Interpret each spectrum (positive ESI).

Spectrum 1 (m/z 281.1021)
281.1023 32 C14H17O6+ precursor
263.1331 26
235.0919 30
217.1217 30
217.0854 40
203.1071 23 C13H15O2+ loss of CH2O4
191.1070 29 C12H15O2+ loss of C2H2O4
189.1278 23
189.0911 47 C12H13O2+ loss of C2H4O4
179.0702 22 C10H11O3+
177.0911 26 C11H13O2+
175.1117 40 C12H15O+
175.0753 45 C11H11O2+
165.0909 23 C10H13O2+
161.0962 38 C11H13O+
157.1014 21 C12H13+
149.0966 25 C10H13O+
147.1170 27 C11H15+
147.0808 46 C10H11O+
145.1017 32 C11H13+
133.1012 28 C10H13+
124.0757 43
123.0808 22 C8H11O+
121.1016 21 C9H13+
119.0855 37 C9H11+
109.0652 27 C7H9O+
105.0703 26 C8H9+
83.0497 100 C5H7O+
-> Likely formula C14H16O6 ([M+H]+, ion C14H17O6+). Confidence 0.84. Elutes at 3.7 min.
Candidates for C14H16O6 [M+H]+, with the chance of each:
- CC12COC(=O)C1(O)C1CC3(CC(=O)O1)C2=CCC3O 0.12
- CC12OC3(C)C4C(=O)OC1C1(C)OC4(C)C3C(=O)OC21 0.05
- CC12OC3(C)C4OC(=O)C1C1(C)OC4(C)C3C(=O)OC21 0.05
- not listed 0.78

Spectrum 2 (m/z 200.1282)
200.1277 60 C10H18NO3+ precursor
182.1176 100 C10H16NO2+ loss of H2O
182.0902 3
154.1220 5
146.9614 9
138.0910 3
135.9454 4
128.9507 12
111.0804 4 C7H11O+ loss of C3H7NO2
110.0967 11 C7H12N+ loss of C3H6O3
100.0760 3
98.0603 4
95.0862 4
93.0702 6 C7H9+
83.0861 5 C6H11+
75.1005 4
74.0971 8 C4H12N+
69.0706 3
62.0608 8 C2H8NO+
55.9350 4
55.0551 3
-> Ion formula C10H18NO3+; adduct and structure open. Possibly formed in the source. Confidence 0.96. Elutes at 3.7 min.

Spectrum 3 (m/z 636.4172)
467.6783 4
303.3443 6
303.3083 8
177.1125 9 C8H17O4+
133.0862 40 C6H13O3+
89.0603 100 C4H9O2+
87.0448 14 C4H7O2+
74.0971 12
67.0627 4
50.9178 4
-> Likely formula C28H58O14 ([M+NH4]+, ion C28H62NO14+). Likely class: Organooxygen compounds. Confidence 0.91. Elutes at 3.9 min.
Candidates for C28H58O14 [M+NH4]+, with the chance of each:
- CCOCCOCCOCCOCCOCCOCCOCCOCCOCCOCCOCCOCCOCCO 0.19
- OCCOCCOCCOCCOCCOCCOCCCCOCCOCCOCCOCCOCCOCCO (in silico) 0.13
- not listed 0.68

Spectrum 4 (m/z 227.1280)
227.1278 100 C12H19O4+ precursor
220.2414 7
209.0968 8
199.1123 18
199.0757 8
189.1122 40 C9H17O4+ loss of C3H2
185.0961 9
183.1169 7
181.1013 12
171.1169 7
157.1013 8
153.0910 6 C9H13O2+ loss of C3H6O2
143.0854 7 C11H11+ loss of CH8O4
135.0804 14 C9H11O+ loss of C3H8O3
125.0964 80 C8H13O+
109.1015 10 C8H13+
107.0860 27 C8H11+
100.1125 21
97.1017 77 C7H13+
93.0704 13 C7H9+
83.0862 24 C6H11+
81.0706 15 C6H9+
79.0550 17 C6H7+
69.0705 9 C5H9+
69.0340 7 C4H5O+
67.0549 33 C5H7+
57.0341 8 C3H5O+
55.0550 35 C4H7+
-> Ion formula C12H19O4+; adduct and structure open. Confidence 0.99. Elutes at 4.3 min.

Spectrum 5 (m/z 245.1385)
245.1393 17 C12H21O5+ precursor
227.1058 22
217.1205 21
217.0855 16
203.1070 15
199.1470 20
199.1120 50
199.0765 21
189.1120 52 C9H17O4+ loss of C3H4O
185.1322 17
185.0963 25
171.1168 38
171.0814 20
157.1012 41
145.1012 21 C11H13+
143.0859 32 C11H11+
131.0860 14 C10H11+
129.0698 15 C10H9+
125.0964 100 C8H13O+
107.0859 29 C8H11+
97.1017 90 C7H13+
83.0862 39 C6H11+
81.0704 15 C6H9+
79.0547 18 C6H7+
69.0342 15 C4H5O+
67.0548 17 C5H7+
57.0342 23 C3H5O+
55.0550 31 C4H7+
-> Ion formula C12H21O5+; adduct and structure open. Confidence 0.94. Elutes at 4.3 min.

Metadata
Source given for the study: environmental samples
Acquired on: Q Exactive HF
Preparation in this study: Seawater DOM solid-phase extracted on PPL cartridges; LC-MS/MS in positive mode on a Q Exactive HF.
Run details: method: LC-MS/MS positive mode, Q Exactive HF; setting: incubation experiment E1; extract: PPL solid-phase extraction; material: seawater dissolved organic matter
Title: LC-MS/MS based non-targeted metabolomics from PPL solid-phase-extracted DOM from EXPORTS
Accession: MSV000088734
